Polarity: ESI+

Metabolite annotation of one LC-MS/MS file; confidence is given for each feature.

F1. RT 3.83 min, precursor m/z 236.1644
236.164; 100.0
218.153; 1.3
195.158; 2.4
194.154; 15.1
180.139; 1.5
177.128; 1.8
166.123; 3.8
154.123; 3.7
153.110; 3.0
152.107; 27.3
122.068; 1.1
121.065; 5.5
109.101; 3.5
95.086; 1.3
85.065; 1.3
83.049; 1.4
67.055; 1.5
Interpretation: Ion formula C14H22NO2+; adduct and structure open.
Peak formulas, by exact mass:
m/z 67.055 C5H7+
m/z 83.049 C5H7O+
m/z 85.065 C5H9O+
m/z 95.086 C7H11+
m/z 109.101 C8H13+
m/z 121.065 C8H9O+
m/z 152.107 C9H14NO+
m/z 154.123 C9H16NO+
m/z 166.123 C10H16NO+
m/z 177.128 C12H17O+
m/z 180.139 C11H18NO+
m/z 194.154 C12H20NO+
m/z 218.153 C14H20NO+
m/z 236.164 precursor

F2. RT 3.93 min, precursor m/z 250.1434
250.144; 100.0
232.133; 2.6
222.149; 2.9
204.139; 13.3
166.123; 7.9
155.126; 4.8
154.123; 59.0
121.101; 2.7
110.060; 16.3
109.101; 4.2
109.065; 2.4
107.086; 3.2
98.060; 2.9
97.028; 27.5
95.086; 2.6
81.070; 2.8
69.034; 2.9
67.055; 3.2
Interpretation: Ion formula C14H20NO3+; adduct and structure open.
Peak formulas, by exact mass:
m/z 67.055 C5H7+
m/z 69.034 C4H5O+
m/z 81.070 C6H9+
m/z 95.086 C7H11+
m/z 97.028 C5H5O2+
m/z 98.060 C5H8NO+
m/z 107.086 C8H11+
m/z 109.065 C7H9O+
m/z 109.101 C8H13+
m/z 110.060 C6H8NO+
m/z 121.101 C9H13+
m/z 154.123 C9H16NO+
m/z 166.123 C10H16NO+
m/z 204.139 C13H18NO+
m/z 222.149 C13H20NO2+
m/z 232.133 C14H18NO2+
m/z 250.144 precursor

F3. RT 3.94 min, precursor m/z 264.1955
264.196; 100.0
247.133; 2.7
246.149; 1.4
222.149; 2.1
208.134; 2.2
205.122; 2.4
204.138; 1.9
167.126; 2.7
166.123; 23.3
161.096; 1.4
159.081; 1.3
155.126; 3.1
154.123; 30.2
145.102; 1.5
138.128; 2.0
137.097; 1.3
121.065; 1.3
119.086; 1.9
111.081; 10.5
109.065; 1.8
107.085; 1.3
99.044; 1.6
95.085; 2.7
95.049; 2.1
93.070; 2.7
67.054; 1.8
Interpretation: Ion formula C16H26NO2+; adduct and structure open.
Peak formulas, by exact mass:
m/z 67.054 C5H7+
m/z 93.070 C7H9+
m/z 95.049 C6H7O+
m/z 95.085 C7H11+
m/z 99.044 C5H7O2+
m/z 107.085 C8H11+
m/z 109.065 C7H9O+
m/z 111.081 C7H11O+
m/z 119.086 C9H11+
m/z 121.065 C8H9O+
m/z 137.097 C9H13O+
m/z 138.128 C9H16N+
m/z 145.102 C11H13+
m/z 154.123 C9H16NO+
m/z 161.096 C11H13O+
m/z 166.123 C10H16NO+
m/z 204.138 C13H18NO+
m/z 205.122 C13H17O2+
m/z 208.134 C12H18NO2+
m/z 222.149 C13H20NO2+
m/z 264.196 precursor

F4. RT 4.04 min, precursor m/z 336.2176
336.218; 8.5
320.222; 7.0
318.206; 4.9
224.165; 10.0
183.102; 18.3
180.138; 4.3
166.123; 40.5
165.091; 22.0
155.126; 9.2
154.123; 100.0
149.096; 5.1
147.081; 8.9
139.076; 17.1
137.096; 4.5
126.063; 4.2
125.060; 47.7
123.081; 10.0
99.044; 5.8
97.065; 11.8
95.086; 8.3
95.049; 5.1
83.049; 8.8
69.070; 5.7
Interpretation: Likely formula C19H29NO4 ([M+H]+, ion C19H30NO4+).
Peak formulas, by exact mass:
m/z 69.070 C5H9+
m/z 83.049 C5H7O+
m/z 95.049 C6H7O+
m/z 95.086 C7H11+
m/z 97.065 C6H9O+
m/z 99.044 C5H7O2+
m/z 123.081 C8H11O+
m/z 125.060 C7H9O2+
m/z 137.096 C9H13O+
m/z 139.076 C8H11O2+
m/z 147.081 C10H11O+
m/z 149.096 C10H13O+
m/z 154.123 C9H16NO+
m/z 165.091 C10H13O2+
m/z 166.123 C10H16NO+
m/z 180.138 C11H18NO+
m/z 183.102 C10H15O3+
m/z 224.165 C13H22NO2+
m/z 318.206 C19H28NO3+
m/z 336.218 precursor

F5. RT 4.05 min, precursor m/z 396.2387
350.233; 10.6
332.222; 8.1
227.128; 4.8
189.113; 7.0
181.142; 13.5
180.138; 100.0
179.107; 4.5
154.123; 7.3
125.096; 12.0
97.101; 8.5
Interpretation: Tentative composition C21H34NO6+.
Peak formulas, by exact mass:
m/z 97.101 C7H13+
m/z 125.096 C8H13O+
m/z 154.123 C9H16NO+
m/z 179.107 C11H15O2+
m/z 180.138 C11H18NO+
m/z 189.113 C9H17O4+
m/z 227.128 C12H19O4+
m/z 332.222 C20H30NO3+
m/z 350.233 C20H32NO4+

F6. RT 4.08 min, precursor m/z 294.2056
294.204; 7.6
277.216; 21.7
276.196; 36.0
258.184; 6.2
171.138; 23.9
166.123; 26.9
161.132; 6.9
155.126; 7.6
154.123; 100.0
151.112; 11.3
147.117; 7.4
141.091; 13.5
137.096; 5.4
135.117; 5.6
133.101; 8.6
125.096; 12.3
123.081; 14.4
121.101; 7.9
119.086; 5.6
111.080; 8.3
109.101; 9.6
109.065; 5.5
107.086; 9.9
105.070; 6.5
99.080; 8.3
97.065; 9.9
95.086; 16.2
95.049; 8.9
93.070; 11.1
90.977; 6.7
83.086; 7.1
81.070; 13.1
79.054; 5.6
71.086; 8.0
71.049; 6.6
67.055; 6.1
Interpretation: Tentative composition C17H28NO3+. Another ion of the same compound would help confirm this.
Peak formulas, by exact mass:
m/z 67.055 C5H7+
m/z 71.049 C4H7O+
m/z 71.086 C5H11+
m/z 79.054 C6H7+
m/z 81.070 C6H9+
m/z 83.086 C6H11+
m/z 93.070 C7H9+
m/z 95.049 C6H7O+
m/z 95.086 C7H11+
m/z 97.065 C6H9O+
m/z 99.080 C6H11O+
m/z 105.070 C8H9+
m/z 107.086 C8H11+
m/z 109.065 C7H9O+
m/z 109.101 C8H13+
m/z 111.080 C7H11O+
m/z 119.086 C9H11+
m/z 121.101 C9H13+
m/z 123.081 C8H11O+
m/z 125.096 C8H13O+
m/z 133.101 C10H13+
m/z 135.117 C10H15+
m/z 137.096 C9H13O+
m/z 141.091 C8H13O2+
m/z 147.117 C11H15+
m/z 151.112 C10H15O+
m/z 154.123 C9H16NO+
m/z 161.132 C12H17+
m/z 166.123 C10H16NO+
m/z 171.138 C10H19O2+
m/z 276.196 C17H26NO2+
m/z 294.204 precursor

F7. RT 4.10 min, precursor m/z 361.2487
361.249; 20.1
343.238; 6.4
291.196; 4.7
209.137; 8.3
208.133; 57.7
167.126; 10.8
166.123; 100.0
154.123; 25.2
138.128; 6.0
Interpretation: Likely formula C21H32N2O3 ([M+H]+, ion C21H33N2O3+).
Peak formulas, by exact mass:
m/z 138.128 C9H16N+
m/z 154.123 C9H16NO+
m/z 166.123 C10H16NO+
m/z 208.133 C12H18NO2+
m/z 291.196 C18H27O3+
m/z 343.238 C21H31N2O2+
m/z 361.249 precursor

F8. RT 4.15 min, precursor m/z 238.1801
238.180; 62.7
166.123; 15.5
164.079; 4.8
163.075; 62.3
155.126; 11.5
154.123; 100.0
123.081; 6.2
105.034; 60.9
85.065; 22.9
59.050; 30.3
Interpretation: Ion formula C14H24NO2+; adduct and structure open.
Peak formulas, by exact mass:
m/z 59.050 C3H7O+
m/z 85.065 C5H9O+
m/z 105.034 C7H5O+
m/z 123.081 C8H11O+
m/z 154.123 C9H16NO+
m/z 166.123 C10H16NO+
m/z 238.180 precursor

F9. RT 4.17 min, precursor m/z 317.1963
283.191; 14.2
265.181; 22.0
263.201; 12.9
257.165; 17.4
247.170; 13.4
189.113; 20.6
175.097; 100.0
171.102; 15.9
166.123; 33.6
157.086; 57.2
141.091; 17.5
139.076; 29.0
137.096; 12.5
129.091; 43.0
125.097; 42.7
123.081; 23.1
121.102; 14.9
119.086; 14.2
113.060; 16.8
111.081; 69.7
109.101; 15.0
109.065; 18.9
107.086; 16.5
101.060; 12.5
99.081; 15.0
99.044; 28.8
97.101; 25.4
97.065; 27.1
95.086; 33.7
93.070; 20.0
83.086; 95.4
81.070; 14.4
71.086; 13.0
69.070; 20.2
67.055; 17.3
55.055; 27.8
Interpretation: Likely formula C16H28O6 ([M+H]+, ion C16H29O6+).
Peak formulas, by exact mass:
m/z 55.055 C4H7+
m/z 67.055 C5H7+
m/z 69.070 C5H9+
m/z 71.086 C5H11+
m/z 81.070 C6H9+
m/z 83.086 C6H11+
m/z 93.070 C7H9+
m/z 95.086 C7H11+
m/z 97.065 C6H9O+
m/z 97.101 C7H13+
m/z 99.044 C5H7O2+
m/z 99.081 C6H11O+
m/z 101.060 C5H9O2+
m/z 107.086 C8H11+
m/z 109.065 C7H9O+
m/z 109.101 C8H13+
m/z 111.081 C7H11O+
m/z 113.060 C6H9O2+
m/z 119.086 C9H11+
m/z 121.102 C9H13+
m/z 123.081 C8H11O+
m/z 125.097 C8H13O+
m/z 129.091 C7H13O2+
m/z 137.096 C9H13O+
m/z 139.076 C8H11O2+
m/z 141.091 C8H13O2+
m/z 157.086 C8H13O3+
m/z 171.102 C9H15O3+
m/z 175.097 C8H15O4+
m/z 189.113 C9H17O4+

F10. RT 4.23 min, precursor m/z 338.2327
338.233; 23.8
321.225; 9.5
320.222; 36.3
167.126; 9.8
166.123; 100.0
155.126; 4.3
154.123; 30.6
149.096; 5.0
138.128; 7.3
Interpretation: Likely formula C19H31NO4 ([M+H]+, ion C19H32NO4+).
Peak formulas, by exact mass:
m/z 138.128 C9H16N+
m/z 149.096 C10H13O+
m/z 154.123 C9H16NO+
m/z 166.123 C10H16NO+
m/z 320.222 C19H30NO3+
m/z 338.233 precursor

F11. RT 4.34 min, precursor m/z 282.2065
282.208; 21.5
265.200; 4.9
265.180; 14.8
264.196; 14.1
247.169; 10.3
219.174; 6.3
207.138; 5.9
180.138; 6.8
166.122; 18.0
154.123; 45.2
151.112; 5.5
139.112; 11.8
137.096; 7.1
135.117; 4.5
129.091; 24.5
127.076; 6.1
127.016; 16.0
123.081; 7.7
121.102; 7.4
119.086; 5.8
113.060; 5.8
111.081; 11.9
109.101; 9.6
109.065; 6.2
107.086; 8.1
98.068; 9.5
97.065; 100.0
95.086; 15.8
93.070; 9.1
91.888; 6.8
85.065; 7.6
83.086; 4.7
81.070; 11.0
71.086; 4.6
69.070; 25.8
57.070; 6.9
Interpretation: Ion formula C16H28NO3+; adduct and structure open.
Peak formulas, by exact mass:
m/z 57.070 C4H9+
m/z 69.070 C5H9+
m/z 71.086 C5H11+
m/z 81.070 C6H9+
m/z 83.086 C6H11+
m/z 85.065 C5H9O+
m/z 93.070 C7H9+
m/z 95.086 C7H11+
m/z 97.065 C6H9O+
m/z 107.086 C8H11+
m/z 109.065 C7H9O+
m/z 109.101 C8H13+
m/z 111.081 C7H11O+
m/z 113.060 C6H9O2+
m/z 119.086 C9H11+
m/z 121.102 C9H13+
m/z 123.081 C8H11O+
m/z 127.076 C7H11O2+
m/z 129.091 C7H13O2+
m/z 135.117 C10H15+
m/z 137.096 C9H13O+
m/z 139.112 C9H15O+
m/z 151.112 C10H15O+
m/z 154.123 C9H16NO+
m/z 166.122 C10H16NO+
m/z 180.138 C11H18NO+
m/z 207.138 C13H19O2+
m/z 219.174 C15H23O+
m/z 247.169 C16H23O2+
m/z 264.196 C16H26NO2+
m/z 265.180 C16H25O3+
m/z 282.208 precursor

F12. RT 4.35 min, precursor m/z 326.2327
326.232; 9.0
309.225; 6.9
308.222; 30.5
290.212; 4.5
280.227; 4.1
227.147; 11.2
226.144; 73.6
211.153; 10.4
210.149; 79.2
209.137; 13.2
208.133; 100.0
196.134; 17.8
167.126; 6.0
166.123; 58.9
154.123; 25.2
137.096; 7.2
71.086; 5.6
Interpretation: Ion formula C18H32NO4+; adduct and structure open.
Peak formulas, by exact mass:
m/z 71.086 C5H11+
m/z 137.096 C9H13O+
m/z 154.123 C9H16NO+
m/z 166.123 C10H16NO+
m/z 196.134 C11H18NO2+
m/z 208.133 C12H18NO2+
m/z 210.149 C12H20NO2+
m/z 226.144 C12H20NO3+
m/z 280.227 C17H30NO2+
m/z 290.212 C18H28NO2+
m/z 308.222 C18H30NO3+
m/z 326.232 precursor

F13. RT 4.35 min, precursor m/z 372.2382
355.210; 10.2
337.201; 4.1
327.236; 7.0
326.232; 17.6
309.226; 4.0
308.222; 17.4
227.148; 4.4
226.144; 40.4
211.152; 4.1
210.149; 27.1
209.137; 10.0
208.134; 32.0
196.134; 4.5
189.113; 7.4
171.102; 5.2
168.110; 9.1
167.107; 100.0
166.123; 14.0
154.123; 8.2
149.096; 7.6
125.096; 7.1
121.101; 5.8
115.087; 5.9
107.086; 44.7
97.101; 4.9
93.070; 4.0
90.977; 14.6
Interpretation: Ion formula C19H34NO6+; adduct and structure open.
Peak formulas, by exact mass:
m/z 93.070 C7H9+
m/z 97.101 C7H13+
m/z 107.086 C8H11+
m/z 121.101 C9H13+
m/z 125.096 C8H13O+
m/z 149.096 C10H13O+
m/z 154.123 C9H16NO+
m/z 166.123 C10H16NO+
m/z 167.107 C10H15O2+
m/z 171.102 C9H15O3+
m/z 189.113 C9H17O4+
m/z 196.134 C11H18NO2+
m/z 208.134 C12H18NO2+
m/z 210.149 C12H20NO2+
m/z 226.144 C12H20NO3+
m/z 308.222 C18H30NO3+
m/z 326.232 C18H32NO4+
m/z 337.201 C19H29O5+

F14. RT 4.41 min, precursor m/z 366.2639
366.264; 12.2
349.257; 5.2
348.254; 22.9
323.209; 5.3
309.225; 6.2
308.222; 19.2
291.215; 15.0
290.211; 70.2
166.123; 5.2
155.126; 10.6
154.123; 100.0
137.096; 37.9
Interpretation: Likely formula C21H35NO4 ([M+H]+, ion C21H36NO4+).
Peak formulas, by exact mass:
m/z 137.096 C9H13O+
m/z 154.123 C9H16NO+
m/z 166.123 C10H16NO+
m/z 290.211 C18H28NO2+
m/z 308.222 C18H30NO3+
m/z 348.254 C21H34NO3+
m/z 366.264 precursor

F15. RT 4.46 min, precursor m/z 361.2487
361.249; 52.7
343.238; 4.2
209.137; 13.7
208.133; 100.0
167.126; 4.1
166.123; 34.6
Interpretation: Tentative composition C21H33N2O3+.
Peak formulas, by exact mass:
m/z 166.123 C10H16NO+
m/z 208.133 C12H18NO2+
m/z 343.238 C21H31N2O2+
m/z 361.249 precursor

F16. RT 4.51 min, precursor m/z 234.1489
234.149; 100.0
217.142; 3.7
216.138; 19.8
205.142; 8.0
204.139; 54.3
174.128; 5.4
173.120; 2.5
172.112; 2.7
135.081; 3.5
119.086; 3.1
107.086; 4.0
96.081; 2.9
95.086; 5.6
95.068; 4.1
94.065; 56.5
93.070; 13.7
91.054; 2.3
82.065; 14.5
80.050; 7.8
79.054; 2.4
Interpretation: Ion formula C14H20NO2+; adduct and structure open.
Peak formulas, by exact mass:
m/z 79.054 C6H7+
m/z 80.050 C5H6N+
m/z 82.065 C5H8N+
m/z 91.054 C7H7+
m/z 93.070 C7H9+
m/z 94.065 C6H8N+
m/z 95.086 C7H11+
m/z 96.081 C6H10N+
m/z 107.086 C8H11+
m/z 119.086 C9H11+
m/z 135.081 C9H11O+
m/z 172.112 C12H14N+
m/z 174.128 C12H16N+
m/z 204.139 C13H18NO+
m/z 216.138 C14H18NO+
m/z 234.149 precursor

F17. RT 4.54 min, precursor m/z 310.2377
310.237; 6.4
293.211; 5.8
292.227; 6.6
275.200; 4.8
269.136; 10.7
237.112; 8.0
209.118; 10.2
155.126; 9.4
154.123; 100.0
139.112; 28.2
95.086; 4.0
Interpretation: Ion formula C18H32NO3+; adduct and structure open.
Peak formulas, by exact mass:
m/z 95.086 C7H11+
m/z 139.112 C9H15O+
m/z 154.123 C9H16NO+
m/z 209.118 C12H17O3+
m/z 275.200 C18H27O2+
m/z 292.227 C18H30NO2+
m/z 293.211 C18H29O3+
m/z 310.237 precursor

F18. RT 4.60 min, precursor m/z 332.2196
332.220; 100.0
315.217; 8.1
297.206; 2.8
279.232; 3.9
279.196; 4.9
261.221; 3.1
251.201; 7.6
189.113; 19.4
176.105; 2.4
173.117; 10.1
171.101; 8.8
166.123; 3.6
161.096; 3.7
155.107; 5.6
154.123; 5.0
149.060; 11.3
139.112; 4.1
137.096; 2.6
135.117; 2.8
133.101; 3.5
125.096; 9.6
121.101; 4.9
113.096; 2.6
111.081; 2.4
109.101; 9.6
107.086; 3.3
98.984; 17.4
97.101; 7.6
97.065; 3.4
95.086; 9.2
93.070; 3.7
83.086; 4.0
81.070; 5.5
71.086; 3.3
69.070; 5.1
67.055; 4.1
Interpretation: Ion formula C18H31NNaO3+; adduct and structure open. Another ion of the same compound would help confirm this.
Peak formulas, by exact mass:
m/z 67.055 C5H7+
m/z 69.070 C5H9+
m/z 71.086 C5H11+
m/z 81.070 C6H9+
m/z 83.086 C6H11+
m/z 93.070 C7H9+
m/z 95.086 C7H11+
m/z 97.065 C6H9O+
m/z 97.101 C7H13+
m/z 107.086 C8H11+
m/z 109.101 C8H13+
m/z 111.081 C7H11O+
m/z 113.096 C7H13O+
m/z 121.101 C9H13+
m/z 125.096 C8H13O+
m/z 133.101 C10H13+
m/z 135.117 C10H15+
m/z 137.096 C9H13O+
m/z 139.112 C9H15O+
m/z 149.060 C9H9O2+
m/z 154.123 C9H16NO+
m/z 155.107 C9H15O2+
m/z 161.096 C11H13O+
m/z 166.123 C10H16NO+
m/z 171.101 C9H15O3+
m/z 173.117 C9H17O3+
m/z 176.105 C9H15NNaO+
m/z 251.201 C16H27O2+
m/z 261.221 C18H29O+
m/z 279.196 C17H27O3+
m/z 279.232 C18H31O2+
m/z 315.217 C18H30NNaO2+•
m/z 332.220 precursor
